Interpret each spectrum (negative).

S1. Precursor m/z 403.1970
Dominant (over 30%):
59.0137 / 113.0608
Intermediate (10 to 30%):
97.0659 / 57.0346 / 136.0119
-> The ion is C19H31O9-. Retention 10.2 min. Energy setting: 30.
Fragment ions: 57.0346 C3H5O-; 59.0137 C2H3O2-; 97.0659 C6H9O-; 113.0608 C6H9O2-

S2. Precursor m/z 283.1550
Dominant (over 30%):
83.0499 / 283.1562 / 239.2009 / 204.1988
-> The ion is C15H23O5-. Retention 10.3 min. Energy setting: 30.
Fragment ions: 83.0499 C5H7O-; 283.1562 precursor

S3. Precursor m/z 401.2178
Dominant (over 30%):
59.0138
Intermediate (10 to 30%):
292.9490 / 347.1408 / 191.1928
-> The ion is C20H33O8-. Retention 10.3 min. Energy setting: 30.
Fragment ions: 59.0138 C2H3O2-

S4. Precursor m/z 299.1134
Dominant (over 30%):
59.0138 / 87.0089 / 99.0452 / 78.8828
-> The ion is C14H19O7-. Retention 10.2 min. Energy setting: 30.
Fragment ions: 59.0138 C2H3O2-; 87.0089 C3H3O3-; 99.0452 C5H7O2-

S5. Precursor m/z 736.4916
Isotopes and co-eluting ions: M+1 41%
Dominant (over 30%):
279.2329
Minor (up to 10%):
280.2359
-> Ion C41H71NO8P-, likely [M-H]- of C41H72NO8P; structure open. Likely class: Glycerophospholipids. Retention 10.3 min. Energy setting: 30.
Fragment ions: 279.2329 C18H31O2-

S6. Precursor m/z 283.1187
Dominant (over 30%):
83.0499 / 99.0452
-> The ion is C14H19O6-. Retention 10.2 min. Energy setting: 30.
Fragment ions: 83.0499 C5H7O-; 99.0452 C5H7O2-

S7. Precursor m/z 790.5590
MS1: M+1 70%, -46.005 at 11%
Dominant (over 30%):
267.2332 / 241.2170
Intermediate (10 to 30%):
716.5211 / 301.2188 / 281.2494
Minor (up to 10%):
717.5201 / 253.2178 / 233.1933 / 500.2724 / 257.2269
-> Level 3: PC 15:0_17:1 | C40H78NO8P | [M+CH3COO]-. Retention 10.3 min. Energy setting: 30.
Fragment ions: 241.2170 C15H29O2-; 253.2178 C16H29O2-; 257.2269 C19H29-; 267.2332 C17H31O2-; 281.2494 C18H33O2-

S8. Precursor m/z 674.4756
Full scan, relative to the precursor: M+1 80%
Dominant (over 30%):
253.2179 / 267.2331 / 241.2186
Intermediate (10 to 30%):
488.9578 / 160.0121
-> Ion C36H69NO8P-, likely [M-H]- of C36H70NO8P; structure open. Likely class: Glycerophospholipids. Retention 10.3 min. Energy setting: 30.
Fragment ions: 253.2179 C16H29O2-; 267.2331 C17H31O2-

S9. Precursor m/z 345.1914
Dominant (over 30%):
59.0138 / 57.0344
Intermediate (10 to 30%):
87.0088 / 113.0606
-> The ion is C17H29O7-. Retention 10.2 min. Energy setting: 30.
Fragment ions: 57.0344 C3H5O-; 59.0138 C2H3O2-; 87.0088 C3H3O3-; 113.0606 C6H9O2-

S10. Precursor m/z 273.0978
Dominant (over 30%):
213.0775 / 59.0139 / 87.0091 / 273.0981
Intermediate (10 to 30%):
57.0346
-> The ion is C12H17O7-. Retention 10.2 min. Energy setting: 30.
Fragment ions: 57.0346 C3H5O-; 59.0139 C2H3O2-; 87.0091 C3H3O3-; 213.0775 C10H13O5- (loss of C2H4O2); 273.0981 precursor

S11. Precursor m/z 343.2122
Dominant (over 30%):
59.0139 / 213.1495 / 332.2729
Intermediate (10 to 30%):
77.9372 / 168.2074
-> The ion is C18H31O6-. Retention 10.2 min. Energy setting: 30.
Fragment ions: 59.0139 C2H3O2-; 213.1495 C12H21O3-

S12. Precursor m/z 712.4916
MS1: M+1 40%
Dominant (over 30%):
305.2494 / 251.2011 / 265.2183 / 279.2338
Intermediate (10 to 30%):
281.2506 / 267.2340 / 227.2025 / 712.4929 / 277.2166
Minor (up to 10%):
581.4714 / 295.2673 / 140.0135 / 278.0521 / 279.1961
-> Ion C39H71NO8P-, likely [M-H]- of C39H72NO8P; structure open. Likely class: Glycerophospholipids. Retention 10.2 min. Energy setting: 30.
Fragment ions: 227.2025 C14H27O2-; 251.2011 C16H27O2-; 265.2183 C17H29O2-; 277.2166 C18H29O2-; 279.1961 C17H27O3-; 279.2338 C18H31O2-; 305.2494 C20H33O2-; 581.4714 C35H66O4P-; 712.4929 precursor

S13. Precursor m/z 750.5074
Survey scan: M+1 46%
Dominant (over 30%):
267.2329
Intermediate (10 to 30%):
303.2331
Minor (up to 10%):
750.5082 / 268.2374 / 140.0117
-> Lipid: PE 17:1_20:4 (C42H74NO8P, [M-H]-). Retention 10.2 min. Energy setting: 30.
Fragment ions: 140.0117 C2H7NO4P-; 267.2329 C17H31O2-; 303.2331 C20H31O2-; 750.5082 precursor

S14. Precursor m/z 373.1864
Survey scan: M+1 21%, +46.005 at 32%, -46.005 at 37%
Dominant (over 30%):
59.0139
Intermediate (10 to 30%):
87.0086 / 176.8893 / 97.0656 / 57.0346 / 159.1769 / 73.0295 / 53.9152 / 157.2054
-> The ion is C18H29O8-. Retention 10.2 min. Energy setting: 30.
Fragment ions: 57.0346 C3H5O-; 59.0139 C2H3O2-; 73.0295 C3H5O2-; 87.0086 C3H3O3-; 97.0656 C6H9O-

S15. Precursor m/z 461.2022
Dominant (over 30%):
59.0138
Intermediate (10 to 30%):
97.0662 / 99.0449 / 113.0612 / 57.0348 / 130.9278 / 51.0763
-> The ion is C21H33O11-. Retention 10.3 min. Energy setting: 30.
Fragment ions: 57.0348 C3H5O-; 59.0138 C2H3O2-; 97.0662 C6H9O-; 99.0449 C5H7O2-; 113.0612 C6H9O2-

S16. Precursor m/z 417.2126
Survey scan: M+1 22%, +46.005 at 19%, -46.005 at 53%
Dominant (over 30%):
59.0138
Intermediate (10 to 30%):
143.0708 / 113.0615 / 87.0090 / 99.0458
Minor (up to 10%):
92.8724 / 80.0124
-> The ion is C20H33O9-. Retention 10.3 min. Energy setting: 30.
Fragment ions: 59.0138 C2H3O2-; 87.0090 C3H3O3-; 99.0458 C5H7O2-; 113.0615 C6H9O2-; 143.0708 C7H11O3-

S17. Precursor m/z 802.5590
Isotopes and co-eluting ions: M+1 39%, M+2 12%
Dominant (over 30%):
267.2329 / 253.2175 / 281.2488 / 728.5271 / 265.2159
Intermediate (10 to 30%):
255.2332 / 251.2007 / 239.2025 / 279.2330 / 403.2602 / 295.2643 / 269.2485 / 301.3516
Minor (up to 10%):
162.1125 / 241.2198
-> [M+CH3COO]- of PC 16:1_17:1, C41H78NO8P (rule-based lipid annotation). Retention 10.2 min. Energy setting: 30.
Fragment ions: 239.2025 C15H27O2-; 251.2007 C16H27O2-; 253.2175 C16H29O2-; 255.2332 C16H31O2-; 267.2329 C17H31O2-; 269.2485 C17H33O2-; 279.2330 C18H31O2-; 281.2488 C18H33O2-; 295.2643 C19H35O2-

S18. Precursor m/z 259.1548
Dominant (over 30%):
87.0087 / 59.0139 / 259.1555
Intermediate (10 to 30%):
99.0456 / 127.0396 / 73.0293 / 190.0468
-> The ion is C13H23O5-. Retention 10.2 min. Energy setting: 30.
Fragment ions: 59.0139 C2H3O2-; 73.0293 C3H5O2-; 87.0087 C3H3O3-; 99.0456 C5H7O2-; 127.0396 C6H7O3-; 259.1555 precursor

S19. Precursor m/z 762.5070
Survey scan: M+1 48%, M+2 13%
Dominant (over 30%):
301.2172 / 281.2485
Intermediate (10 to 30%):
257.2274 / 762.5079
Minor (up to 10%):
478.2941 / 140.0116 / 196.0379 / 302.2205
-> phosphatidylethanolamine; PE 18:1_20:5; C43H74NO8P; [M-H]-. Double-bond positions are not determined. Retention 10.2 min. Energy setting: 30.
Fragment ions: 140.0116 C2H7NO4P-; 196.0379 C5H11NO5P-; 257.2274 C19H29-; 281.2485 C18H33O2-; 301.2172 C20H29O2-; 478.2941 C23H45NO7P-; 762.5079 precursor

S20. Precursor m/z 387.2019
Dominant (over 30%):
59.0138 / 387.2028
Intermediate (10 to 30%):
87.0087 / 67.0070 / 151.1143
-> The ion is C19H31O8-. Retention 10.2 min. Energy setting: 30.
Fragment ions: 59.0138 C2H3O2-; 87.0087 C3H3O3-; 387.2028 precursor

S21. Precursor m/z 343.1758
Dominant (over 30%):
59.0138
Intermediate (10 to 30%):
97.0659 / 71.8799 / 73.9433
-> The ion is C17H27O7-. Retention 10.3 min. Energy setting: 30.
Fragment ions: 59.0138 C2H3O2-; 97.0659 C6H9O-

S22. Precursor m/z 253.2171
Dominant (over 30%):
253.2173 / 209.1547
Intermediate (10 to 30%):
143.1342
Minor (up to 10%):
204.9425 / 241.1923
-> The ion is C16H29O2-. Possibly formed in the source. Retention 10.3 min. Energy setting: 30.
Fragment ions: 209.1547 C13H21O2- (loss of C3H8); 253.2173 precursor

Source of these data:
Organism: Caenorhabditis elegans
Mass spectrometer: Thermo Orbitrap ID-X Tribrid
Preparation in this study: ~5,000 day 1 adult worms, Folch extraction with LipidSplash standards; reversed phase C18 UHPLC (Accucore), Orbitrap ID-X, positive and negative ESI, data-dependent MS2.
This injection: medium: NGM plates with OP50, 51 mM NaCl; time: day 1 adult; material: whole worms (day 1 adults); genotype: wild type; method: negative mode lipidomics, C18
Study: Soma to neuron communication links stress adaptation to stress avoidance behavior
